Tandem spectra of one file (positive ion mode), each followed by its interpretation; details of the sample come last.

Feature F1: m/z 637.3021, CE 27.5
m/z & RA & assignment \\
417.215 & 2 &  \\
430.172 & 2 & C34H22+• \\
431.181 & 4 & C34H23+ \\
443.184 & 2 & C26H25N3O4+• \\
444.192 & 3 & C26H26N3O4+ \\
445.201 & 9 & C28H29O5+ \\
446.214 & 2 &  \\
447.223 & 1 &  \\
458.210 & 8 &  \\
459.219 & 7 &  \\
460.229 & 6 & C32H30NO2+ \\
461.195 & 4 & C26H27N3O5+• \\
475.216 & 3 & C32H29NO3+• \\
477.228 & 2 &  \\
491.247 & 2 &  \\
518.231 & 6 & C29H32N3O6+ \\
533.257 & 3 &  \\
535.232 & 1 &  \\
545.256 & 2 & C34H33N4O3+ loss of C3H8O3 \\
577.284 & 3 &  \\
605.277 & 15 & C36H37N4O5+ loss of CH4O \\
637.302 & 100 & C37H41N4O6+ precursor \\
Interpretation: Likely formula C37H40N4O6 ([M+H]+, ion C37H41N4O6+). Class: Tetrapyrroles and derivatives. Estimated probability 0.92.
Chance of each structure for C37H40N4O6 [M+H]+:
- 17% C=CC1=C(C)C2=CC3=NC(=C(CC(=O)OC)C4=NC(=CC5=NC(=CC1=N2)C(C)=C5CC)C(C)=C4C(=O)OC)C(CCC(=O)OC)C3C
- 9% C=Cc1c2[nH]c(c1C)C=C1NC(=C3c4[nH]c(c(C)c4C(=O)C3C(=O)OC)C=c3[nH]c(c(C=O)c3CC)=C2)C(CCC(=O)OCC)C1C
- 74% other

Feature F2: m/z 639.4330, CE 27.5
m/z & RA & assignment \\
55.055 & 2 &  \\
58.066 & 6 & C3H8N+ \\
72.082 & 12 & C4H10N+ \\
73.066 & 2 &  \\
86.097 & 21 & C5H12N+ \\
100.113 & 100 & C6H14N+ \\
101.060 & 2 &  \\
140.144 & 3 &  \\
146.118 & 2 &  \\
172.133 & 2 &  \\
228.160 & 7 & C12H22NO3+ \\
285.217 & 7 & C15H29N2O3+ \\
299.233 & 8 & C16H31N2O3+ \\
327.228 & 14 & C17H31N2O4+ \\
440.311 & 3 &  \\
458.323 & 5 & C23H44N3O6+ \\
611.438 & 29 & C32H59N4O7+ loss of CO \\
639.433 & 8 & C33H59N4O8+ precursor \\
Interpretation: Likely formula C33H58N4O8 ([M+H]+, ion C33H59N4O8+). Class: Peptidomimetics. Estimated probability 0.99.
Chance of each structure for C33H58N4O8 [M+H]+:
- 30% Sporidesmolide-I, CC(C)CC1N=C(O)C(C(C)C)N=C(O)C(C(C)C)OC(=O)C(CC(C)C)N(C)C(=O)C(C(C)C)N=C(O)C(C(C)C)OC1=O
- 15% CC(C)CC1NC(=O)C(C(C)C)NC(=O)CC(C)COC(=O)C(CC(C)C)N(C)C(=O)C(C(C)C)NC(=O)C(C(C)C)OC1=O
- 55% other

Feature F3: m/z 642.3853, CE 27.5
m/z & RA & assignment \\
55.055 & 10 & C4H7+ \\
67.055 & 18 & C5H7+ \\
79.055 & 15 & C6H7+ \\
81.071 & 20 & C6H9+ \\
91.055 & 21 & C7H7+ \\
93.071 & 17 & C7H9+ \\
95.086 & 12 & C7H11+ \\
105.070 & 22 & C8H9+ \\
107.086 & 10 & C8H11+ \\
117.070 & 11 & C9H9+ \\
119.086 & 16 & C9H11+ \\
121.101 & 7 & C9H13+ \\
129.070 & 7 & C10H9+ \\
131.086 & 17 & C10H11+ \\
133.101 & 8 & C10H13+ \\
143.086 & 8 & C11H11+ \\
145.101 & 13 & C11H13+ \\
389.268 & 7 & C24H37O4+ \\
445.295 & 100 & C27H41O5+ \\
463.306 & 32 & C27H43O6+ \\
582.277 & 8 &  \\
601.284 & 9 &  \\
Interpretation: Likely formula C33H52O11 ([M+NH4]+, ion C33H56NO11+). Estimated probability 0.93.

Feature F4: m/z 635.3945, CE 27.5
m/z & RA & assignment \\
81.071 & 17 & C6H9+ \\
83.086 & 14 & C6H11+ \\
91.055 & 19 & C7H7+ \\
93.071 & 15 & C7H9+ \\
95.086 & 31 & C7H11+ \\
105.070 & 21 & C8H9+ \\
107.086 & 25 & C8H11+ \\
119.049 & 25 & C8H7O+ \\
119.086 & 33 & C9H11+ \\
121.102 & 19 & C9H13+ \\
133.101 & 16 & C10H13+ \\
145.101 & 22 & C11H13+ \\
147.044 & 100 & C9H7O2+ \\
147.117 & 17 & C11H15+ \\
159.117 & 20 & C12H15+ \\
165.055 & 24 & C9H9O3+ \\
187.148 & 16 & C14H19+ \\
189.164 & 18 & C14H21+ \\
201.164 & 24 & C15H21+ \\
407.332 & 14 & C29H43O+ \\
409.309 & 18 &  \\
435.327 & 31 & C30H43O2+ \\
Interpretation: Likely formula C39H54O7 ([M+H]+, ion C39H55O7+). Estimated probability 0.97.

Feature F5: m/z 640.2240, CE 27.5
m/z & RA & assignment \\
69.034 & 2 &  \\
81.034 & 3 &  \\
85.029 & 7 & C4H5O2+ \\
87.008 & 3 &  \\
97.029 & 3 &  \\
103.055 & 34 & C8H7+ \\
109.029 & 2 &  \\
127.039 & 5 & C6H7O3+ \\
131.049 & 100 & C9H7O+ \\
137.060 & 4 &  \\
145.049 & 3 &  \\
153.055 & 2 &  \\
163.076 & 57 & C10H11O2+ \\
175.076 & 2 &  \\
191.070 & 6 & C11H11O3+ \\
203.071 & 15 & C12H11O3+ \\
221.081 & 3 &  \\
233.081 & 3 &  \\
357.134 & 3 &  \\
Interpretation: Likely formula C29H34O15 ([M+NH4]+, ion C29H38NO15+). Class: Lignan glycosides. Estimated probability 1.00.

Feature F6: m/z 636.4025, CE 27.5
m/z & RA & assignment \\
118.066 & 5 & C8H8N+ \\
125.000 & 7 & C2H6O4P+ \\
144.081 & 12 & C10H10N+ \\
158.096 & 5 & C11H12N+ \\
162.091 & 3 &  \\
172.112 & 4 & C12H14N+ \\
176.144 & 22 & C12H18N+ \\
184.073 & 5 & C5H15NO4P+ \\
202.159 & 100 & C14H20N+ \\
220.170 & 89 & C14H22NO+ \\
300.136 & 65 & C14H23NO4P+ \\
559.234 & 5 &  \\
618.391 & 6 & C35H57NO6P+ loss of H2O \\
636.403 & 28 & C35H59NO7P+ precursor \\
Interpretation: C35H59NO7P+ fits the precursor and fragments; [M+H]+ of C35H58NO7P. Structure not assigned.

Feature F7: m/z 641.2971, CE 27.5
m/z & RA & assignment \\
67.055 & 5 & C5H7+ \\
79.055 & 8 & C6H7+ \\
81.071 & 10 & C6H9+ \\
91.055 & 5 & C7H7+ \\
93.071 & 6 & C7H9+ \\
407.223 & 6 &  \\
421.239 & 7 &  \\
422.244 & 11 & C25H32N3O3+ \\
434.243 & 8 & C26H32N3O3+ \\
444.188 & 7 &  \\
463.213 & 10 &  \\
495.166 & 7 & C28H23N4O5+ \\
545.255 & 9 &  \\
547.269 & 9 & C33H39O7+ loss of C3H2N4 \\
549.251 & 18 & C33H33N4O4+ loss of C3H8O3 \\
550.258 & 5 &  \\
563.265 & 7 & C34H35N4O4+ loss of C2H6O3 \\
591.260 & 53 & C35H35N4O5+ loss of CH6O2 \\
605.279 & 8 & C36H37N4O5+ loss of 2 H2O \\
609.271 & 19 & C35H37N4O6+ loss of CH4O \\
623.287 & 100 & C36H39N4O6+ loss of H2O \\
641.297 & 17 & C36H41N4O7+ precursor \\
Interpretation: Likely formula C36H40N4O7 ([M+H]+, ion C36H41N4O7+). Class: Tetrapyrroles and derivatives. Estimated probability 0.97.

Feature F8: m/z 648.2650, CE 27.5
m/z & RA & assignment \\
91.055 & 18 & C7H7+ \\
93.034 & 14 & C6H5O+ \\
103.055 & 40 & C8H7+ \\
106.042 & 18 & C7H6O+• \\
107.050 & 16 & C7H7O+ \\
121.065 & 24 & C8H9O+ \\
123.044 & 13 & C7H7O2+ \\
131.049 & 66 & C9H7O+ \\
137.060 & 16 & C8H9O2+ \\
147.044 & 14 & C9H7O2+ \\
149.060 & 38 & C9H9O2+ \\
151.039 & 25 & C8H7O3+ \\
153.055 & 13 & C8H9O3+ \\
163.039 & 13 & C9H7O3+ \\
163.076 & 14 & C10H11O2+ \\
167.071 & 71 & C9H11O3+ \\
177.054 & 19 & C10H9O3+ \\
181.086 & 16 & C10H13O3+ \\
207.066 & 44 & C11H11O4+ \\
209.081 & 100 & C11H13O4+ \\
219.066 & 21 & C12H11O4+ \\
221.081 & 34 & C12H13O4+ \\
Interpretation: Likely formula C32H38O13 ([M+NH4]+, ion C32H42NO13+). Class: Furanoid lignans. Estimated probability 1.00.

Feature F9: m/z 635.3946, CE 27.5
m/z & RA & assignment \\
81.071 & 9 & C6H9+ \\
91.055 & 15 & C7H7+ \\
93.070 & 11 & C7H9+ \\
95.086 & 19 & C7H11+ \\
105.070 & 13 & C8H9+ \\
107.086 & 18 & C8H11+ \\
109.102 & 13 & C8H13+ \\
119.050 & 26 & C8H7O+ \\
119.086 & 25 & C9H11+ \\
121.102 & 14 & C9H13+ \\
131.086 & 10 & C10H11+ \\
133.101 & 20 & C10H13+ \\
145.101 & 14 & C11H13+ \\
147.044 & 100 & C9H7O2+ \\
147.117 & 12 & C11H15+ \\
159.117 & 15 & C12H15+ \\
173.133 & 11 & C13H17+ \\
175.149 & 10 & C13H19+ \\
187.148 & 16 & C14H19+ \\
201.164 & 19 & C15H21+ \\
407.331 & 17 & C29H43O+ \\
435.326 & 12 & C30H43O2+ \\
Interpretation: Likely formula C39H54O7 ([M+H]+, ion C39H55O7+). Estimated probability 0.98.

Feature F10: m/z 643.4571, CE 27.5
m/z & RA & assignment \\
55.055 & 40 & C4H7+ \\
67.055 & 80 & C5H7+ \\
69.071 & 31 & C5H9+ \\
79.055 & 58 & C6H7+ \\
81.071 & 69 & C6H9+ \\
83.086 & 21 & C6H11+ \\
91.055 & 37 & C7H7+ \\
93.071 & 54 & C7H9+ \\
95.086 & 49 & C7H11+ \\
97.102 & 25 & C7H13+ \\
105.070 & 28 & C8H9+ \\
107.086 & 33 & C8H11+ \\
109.102 & 22 & C8H13+ \\
119.086 & 28 & C9H11+ \\
121.102 & 19 & C9H13+ \\
125.097 & 18 & C8H13O+ \\
131.086 & 22 & C10H11+ \\
273.184 & 17 &  \\
291.196 & 100 & C18H27O3+ \\
335.258 & 57 & C21H35O3+ \\
365.232 & 26 & C21H33O5+ \\
625.448 & 74 & C39H61O6+ loss of H2O \\
Interpretation: Composition C39H63O7+; not identified further. Estimated probability 0.96.

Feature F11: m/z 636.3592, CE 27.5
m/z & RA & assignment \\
55.055 & 11 & C4H7+ \\
57.034 & 15 & C3H5O+ \\
67.055 & 77 & C5H7+ \\
79.055 & 15 & C6H7+ \\
81.034 & 39 & C5H5O+ \\
81.071 & 26 & C6H9+ \\
83.086 & 18 & C6H11+ \\
85.029 & 20 & C4H5O2+ \\
91.055 & 23 & C7H7+ \\
95.050 & 16 & C6H7O+ \\
105.070 & 12 & C8H9+ \\
109.102 & 63 & C8H13+ \\
119.086 & 16 & C9H11+ \\
147.117 & 11 & C11H15+ \\
173.118 & 14 & C9H17O3+ \\
193.122 & 25 & C12H17O2+ \\
211.133 & 40 & C12H19O3+ \\
229.143 & 59 & C12H21O4+ \\
267.159 & 14 & C15H23O4+ \\
285.170 & 34 & C15H25O5+ \\
421.259 & 17 &  \\
439.269 & 100 & C24H39O7+ \\
Interpretation: Likely formula C30H50O13 ([M+NH4]+, ion C30H54NO13+). Estimated probability 0.99.

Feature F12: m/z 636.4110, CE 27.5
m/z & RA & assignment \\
73.029 & 60 & C3H5O2+ \\
81.070 & 20 & C6H9+ \\
93.071 & 20 & C7H9+ \\
95.086 & 28 & C7H11+ \\
105.070 & 19 & C8H9+ \\
107.086 & 29 & C8H11+ \\
109.102 & 21 & C8H13+ \\
119.086 & 36 & C9H11+ \\
121.101 & 22 & C9H13+ \\
131.086 & 17 & C10H11+ \\
133.101 & 29 & C10H13+ \\
145.101 & 28 & C11H13+ \\
173.133 & 17 & C13H17+ \\
175.148 & 19 & C13H19+ \\
185.132 & 19 & C14H17+ \\
187.148 & 32 & C14H19+ \\
199.148 & 18 & C15H19+ \\
201.164 & 17 & C15H21+ \\
405.316 & 34 &  \\
423.325 & 18 & C29H43O2+ \\
451.322 & 59 &  \\
487.342 & 100 & C30H47O5+ \\
Interpretation: Likely formula C35H54O9 ([M+NH4]+, ion C35H58NO9+). Estimated probability 0.99.

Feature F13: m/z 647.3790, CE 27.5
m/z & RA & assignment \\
81.071 & 10 & C6H9+ \\
85.029 & 15 & C4H5O2+ \\
93.071 & 13 & C7H9+ \\
95.086 & 14 & C7H11+ \\
105.070 & 14 & C8H9+ \\
107.086 & 16 & C8H11+ \\
109.102 & 11 & C8H13+ \\
119.086 & 16 & C9H11+ \\
121.102 & 17 & C9H13+ \\
133.101 & 13 & C10H13+ \\
145.101 & 15 & C11H13+ \\
147.117 & 10 & C11H15+ \\
159.117 & 13 & C12H15+ \\
171.117 & 11 & C13H15+ \\
215.144 & 10 & C15H19O+ \\
229.159 & 12 & C16H21O+ \\
275.164 & 12 & C17H23O3+ \\
421.310 & 13 & C29H41O2+ \\
439.321 & 30 & C29H43O3+ \\
449.305 & 18 & C30H41O3+ \\
467.317 & 22 & C30H43O4+ \\
485.327 & 100 & C30H45O5+ \\
Interpretation: Likely formula C36H54O10 ([M+H]+, ion C36H55O10+). Class: Prenol lipids. Estimated probability 0.96.

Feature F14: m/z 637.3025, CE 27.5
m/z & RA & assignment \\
67.055 & 3 & C5H7+ \\
415.192 & 5 &  \\
417.210 & 4 & C30H27NO+• \\
429.212 & 3 &  \\
431.230 & 3 & C22H31N4O5+ \\
444.231 & 4 &  \\
445.198 & 3 &  \\
458.204 & 5 &  \\
459.212 & 7 &  \\
460.225 & 4 &  \\
461.200 & 3 &  \\
475.215 & 3 &  \\
476.222 & 5 & C32H30NO3+ \\
487.252 & 8 & C34H33NO2+• \\
491.244 & 17 &  \\
518.233 & 4 & C34H32NO4+ \\
545.254 & 10 & C31H35N3O6+• \\
549.252 & 4 & C33H33N4O4+ loss of C4H8O2 \\
564.274 & 13 &  \\
577.287 & 5 &  \\
605.276 & 39 & C36H37N4O5+ loss of CH4O \\
637.303 & 100 & C37H41N4O6+ precursor \\
Interpretation: Likely formula C37H40N4O6 ([M+H]+, ion C37H41N4O6+). Class: Tetrapyrroles and derivatives. Estimated probability 0.94.

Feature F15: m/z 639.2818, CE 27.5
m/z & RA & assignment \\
55.055 & 3 &  \\
67.055 & 5 & C5H7+ \\
79.055 & 4 &  \\
91.055 & 3 &  \\
95.086 & 3 &  \\
223.123 & 3 &  \\
237.138 & 3 &  \\
251.154 & 3 &  \\
509.258 & 14 & C33H35NO4+• \\
519.237 & 3 &  \\
537.253 & 11 & C34H35NO5+• \\
551.263 & 3 &  \\
561.248 & 3 &  \\
565.246 & 13 & C33H33N4O5+ loss of C3H6O2 \\
569.277 & 19 & C33H37N4O5+ loss of C3H2O2 \\
579.258 & 7 &  \\
597.271 & 100 & C34H37N4O6+ loss of C2H2O \\
598.271 & 4 &  \\
607.257 & 8 & C35H35N4O6+ loss of CH4O \\
611.287 & 11 & C35H39N4O6+ loss of CO \\
621.267 & 9 &  \\
639.275 & 36 & C36H39N4O7+ precursor \\
Interpretation: Composition C36H39N4O7+; not identified further. Class: Tetrapyrroles and derivatives. Estimated probability 0.94.

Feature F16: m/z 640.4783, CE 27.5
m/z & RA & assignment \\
57.034 & 13 & C3H5O+ \\
67.055 & 40 & C5H7+ \\
69.071 & 13 & C5H9+ \\
79.055 & 26 & C6H7+ \\
81.034 & 51 & C5H5O+ \\
81.071 & 34 & C6H9+ \\
83.086 & 18 & C6H11+ \\
91.055 & 21 & C7H7+ \\
93.070 & 35 & C7H9+ \\
95.050 & 18 & C6H7O+ \\
95.086 & 25 & C7H11+ \\
105.070 & 18 & C8H9+ \\
107.086 & 17 & C8H11+ \\
109.102 & 13 & C8H13+ \\
119.086 & 16 & C9H11+ \\
121.101 & 16 & C9H13+ \\
193.123 & 17 & C12H17O2+ \\
261.221 & 18 & C18H29O+ \\
267.159 & 100 & C15H23O4+ \\
335.258 & 66 & C21H35O3+ \\
527.374 & 42 & C33H51O5+ \\
545.385 & 14 & C33H53O6+ loss of C3H13NO2 \\
Interpretation: Likely formula C36H62O8 ([M+NH4]+, ion C36H66NO8+). Estimated probability 0.93.

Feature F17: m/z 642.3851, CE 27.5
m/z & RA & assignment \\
55.055 & 9 & C4H7+ \\
67.055 & 22 & C5H7+ \\
69.071 & 9 & C5H9+ \\
79.055 & 14 & C6H7+ \\
81.071 & 19 & C6H9+ \\
91.055 & 21 & C7H7+ \\
93.071 & 17 & C7H9+ \\
95.086 & 11 & C7H11+ \\
105.071 & 21 & C8H9+ \\
107.086 & 8 & C8H11+ \\
117.070 & 9 & C9H9+ \\
119.086 & 18 & C9H11+ \\
121.101 & 6 & C9H13+ \\
129.070 & 5 & C10H9+ \\
131.086 & 19 & C10H11+ \\
133.101 & 9 & C10H13+ \\
143.085 & 7 & C11H11+ \\
145.101 & 13 & C11H13+ \\
159.117 & 6 & C12H15+ \\
353.248 & 6 & C24H33O2+ \\
445.295 & 100 & C27H41O5+ \\
463.307 & 22 & C27H43O6+ \\
Interpretation: Likely formula C33H52O11 ([M+NH4]+, ion C33H56NO11+). Estimated probability 0.93.

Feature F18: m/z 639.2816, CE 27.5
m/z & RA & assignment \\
67.055 & 4 & C5H7+ \\
79.055 & 5 & C6H7+ \\
81.071 & 4 & C6H9+ \\
91.055 & 4 &  \\
95.086 & 3 &  \\
223.124 & 4 & C15H15N2+ \\
237.139 & 5 & C16H17N2+ \\
422.213 & 3 &  \\
509.255 & 14 &  \\
527.376 & 4 &  \\
537.252 & 11 & C32H33N4O4+ \\
551.266 & 6 & C33H35N4O4+ loss of C3H4O3 \\
565.246 & 14 & C33H33N4O5+ loss of C3H6O2 \\
569.277 & 20 & C33H37N4O5+ loss of C3H2O2 \\
579.258 & 6 &  \\
596.264 & 3 &  \\
597.271 & 100 & C34H37N4O6+ loss of C2H2O \\
598.274 & 4 &  \\
607.258 & 6 &  \\
611.288 & 14 & C35H39N4O6+ loss of CO \\
621.267 & 8 &  \\
639.280 & 41 & C36H39N4O7+ precursor \\
Interpretation: Composition C36H39N4O7+; not identified further. Class: Tetrapyrroles and derivatives. Estimated probability 0.94.

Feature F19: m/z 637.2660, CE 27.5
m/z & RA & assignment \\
79.055 & 4 & C6H7+ \\
104.050 & 5 & C7H6N+ \\
134.060 & 12 & C8H8NO+ \\
172.039 & 5 & C10H6NO2+ \\
178.050 & 16 & C9H8NO3+ \\
204.066 & 6 & C11H10NO3+ \\
237.103 & 5 & C15H13N2O+ \\
249.102 & 7 & C16H13N2O+ \\
277.097 & 5 & C17H13N2O2+ \\
326.130 & 5 & C21H16N3O+ \\
337.118 & 14 & C19H17N2O4+ \\
340.144 & 6 & C22H18N3O+ \\
368.138 & 4 &  \\
444.191 & 4 &  \\
461.196 & 4 & C28H29O6+ \\
470.171 & 7 & C27H24N3O5+ \\
503.206 & 4 &  \\
535.234 & 25 & C32H31N4O4+ \\
577.244 & 37 & C34H33N4O5+ loss of C2H4O2 \\
595.255 & 10 & C34H35N4O6+ loss of C2H2O \\
605.240 & 59 & C35H33N4O6+ loss of CH4O \\
637.265 & 100 & C36H37N4O7+ precursor \\
Interpretation: Likely formula C36H36N4O7 ([M+H]+, ion C36H37N4O7+). Class: Tetrapyrroles and derivatives. Estimated probability 0.96.

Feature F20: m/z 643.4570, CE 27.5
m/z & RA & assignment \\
55.055 & 37 & C4H7+ \\
67.055 & 71 & C5H7+ \\
69.071 & 37 & C5H9+ \\
79.055 & 53 & C6H7+ \\
81.071 & 72 & C6H9+ \\
91.055 & 38 & C7H7+ \\
93.071 & 51 & C7H9+ \\
95.086 & 43 & C7H11+ \\
97.102 & 24 & C7H13+ \\
105.070 & 33 & C8H9+ \\
107.086 & 36 & C8H11+ \\
109.102 & 24 & C8H13+ \\
119.086 & 25 & C9H11+ \\
121.102 & 19 & C9H13+ \\
125.096 & 18 & C8H13O+ \\
131.086 & 22 & C10H11+ \\
135.117 & 16 & C10H15+ \\
145.101 & 19 & C11H13+ \\
291.196 & 100 & C18H27O3+ \\
335.259 & 38 & C21H35O3+ \\
365.232 & 24 & C21H33O5+ \\
625.446 & 62 & C39H61O6+ loss of H2O \\
Interpretation: Composition C39H63O7+; not identified further. Estimated probability 0.96.

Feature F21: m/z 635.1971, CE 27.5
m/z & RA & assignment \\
94.042 & 2 &  \\
122.037 & 6 &  \\
137.060 & 100 & C8H9O2+ \\
143.049 & 3 &  \\
145.065 & 2 &  \\
151.039 & 2 &  \\
167.071 & 9 & C9H11O3+ \\
173.060 & 3 &  \\
181.050 & 16 & C9H9O4+ \\
205.086 & 2 &  \\
357.133 & 7 & C20H21O6+ \\
387.144 & 71 & C21H23O7+ \\
Interpretation: Composition C30H35O15+; not identified further. Estimated probability 0.99.

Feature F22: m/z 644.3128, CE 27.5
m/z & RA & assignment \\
61.029 & 5 & C2H5O2+ \\
67.055 & 8 & C5H7+ \\
69.071 & 6 & C5H9+ \\
79.055 & 6 & C6H7+ \\
81.071 & 32 & C6H9+ \\
85.029 & 7 & C4H5O2+ \\
91.040 & 5 & C3H7O3+ \\
91.055 & 11 & C7H7+ \\
93.071 & 6 & C7H9+ \\
95.086 & 8 & C7H11+ \\
105.070 & 14 & C8H9+ \\
107.086 & 5 & C8H11+ \\
119.086 & 11 & C9H11+ \\
121.102 & 8 & C9H13+ \\
123.117 & 15 & C9H15+ \\
137.060 & 5 & C8H9O2+ \\
147.117 & 39 & C11H15+ \\
165.128 & 20 & C11H17O+ \\
229.143 & 6 & C12H21O4+ \\
267.159 & 28 & C15H23O4+ \\
285.170 & 100 & C15H25O5+ \\
447.224 & 5 & C21H35O10+ \\
Interpretation: Likely formula C27H46O16 ([M+NH4]+, ion C27H50NO16+). Estimated probability 0.98.

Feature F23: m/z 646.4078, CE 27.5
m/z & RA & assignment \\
55.055 & 4 &  \\
57.071 & 14 & C4H9+ \\
67.055 & 9 & C5H7+ \\
69.071 & 4 &  \\
71.086 & 10 & C5H11+ \\
79.055 & 5 & C6H7+ \\
81.034 & 33 & C5H5O+ \\
81.071 & 10 & C6H9+ \\
83.086 & 9 & C6H11+ \\
85.102 & 5 & C6H13+ \\
91.055 & 6 & C7H7+ \\
93.070 & 3 &  \\
95.050 & 8 & C6H7O+ \\
95.086 & 9 & C7H11+ \\
105.070 & 4 & C8H9+ \\
109.102 & 4 & C8H13+ \\
119.086 & 4 & C9H11+ \\
129.070 & 4 &  \\
175.112 & 3 &  \\
193.122 & 7 & C12H17O2+ \\
236.165 & 5 & C14H22NO2+ \\
505.389 & 100 & C31H53O5+ \\
Interpretation: Composition C33H61NO9P+; not identified further. Class: Glycerophospholipids. Estimated probability 0.98.

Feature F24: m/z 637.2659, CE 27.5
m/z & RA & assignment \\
389.176 & 2 &  \\
403.195 & 2 &  \\
417.170 & 2 & C26H25O5+ \\
417.210 & 2 &  \\
419.225 & 3 & C28H27N4+ \\
431.181 & 4 &  \\
445.201 & 5 & C28H29O5+ \\
446.214 & 2 &  \\
447.225 & 2 &  \\
461.154 & 2 & C34H21O2+ \\
463.216 & 3 & C34H27N2+ \\
475.179 & 2 &  \\
477.191 & 2 & C28H29O7+ \\
489.188 & 2 &  \\
490.199 & 7 & C27H28N3O6+ \\
491.208 & 12 &  \\
503.210 & 4 &  \\
517.225 & 2 &  \\
533.256 & 6 & C33H33N4O3+ \\
549.244 & 2 &  \\
577.245 & 26 & C34H33N4O5+ loss of C2H4O2 \\
637.266 & 100 & C36H37N4O7+ precursor \\
Interpretation: Likely formula C36H36N4O7 ([M+H]+, ion C36H37N4O7+). Class: Tetrapyrroles and derivatives. Estimated probability 0.93.
Chance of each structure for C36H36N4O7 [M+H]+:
- 10% C=CC1=C(C)C2=NC1=CC1=NC(=CC3=NC4=C(C5=NC(=C2)C(C)C5CCC(=O)OC)C(O)(C(=O)OC)OC(=O)C4=C3C)C(CC)=C1C
- 90% other

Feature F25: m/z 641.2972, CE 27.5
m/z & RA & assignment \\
67.055 & 13 & C5H7+ \\
79.055 & 11 & C6H7+ \\
81.071 & 12 & C6H9+ \\
91.055 & 9 & C7H7+ \\
93.070 & 9 & C7H9+ \\
95.086 & 7 & C7H11+ \\
105.070 & 8 & C8H9+ \\
107.086 & 8 & C8H11+ \\
407.223 & 8 &  \\
421.240 & 9 & C28H29N4+ \\
422.243 & 11 & C25H32N3O3+ \\
463.214 & 12 &  \\
495.167 & 23 & C28H23N4O5+ \\
545.254 & 11 &  \\
547.268 & 10 &  \\
549.251 & 20 & C33H33N4O4+ loss of C3H8O3 \\
563.265 & 9 & C34H35N4O4+ loss of C2H6O3 \\
591.261 & 50 & C35H35N4O5+ loss of CH6O2 \\
605.276 & 8 & C36H37N4O5+ loss of 2 H2O \\
609.271 & 22 & C35H37N4O6+ loss of CH4O \\
623.287 & 100 & C36H39N4O6+ loss of H2O \\
641.298 & 22 & C36H41N4O7+ precursor \\
Interpretation: Likely formula C36H40N4O7 ([M+H]+, ion C36H41N4O7+). Class: Tetrapyrroles and derivatives. Estimated probability 0.97.

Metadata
Study organism: Rosa multiflora
Instrument: Q Exactive
Project: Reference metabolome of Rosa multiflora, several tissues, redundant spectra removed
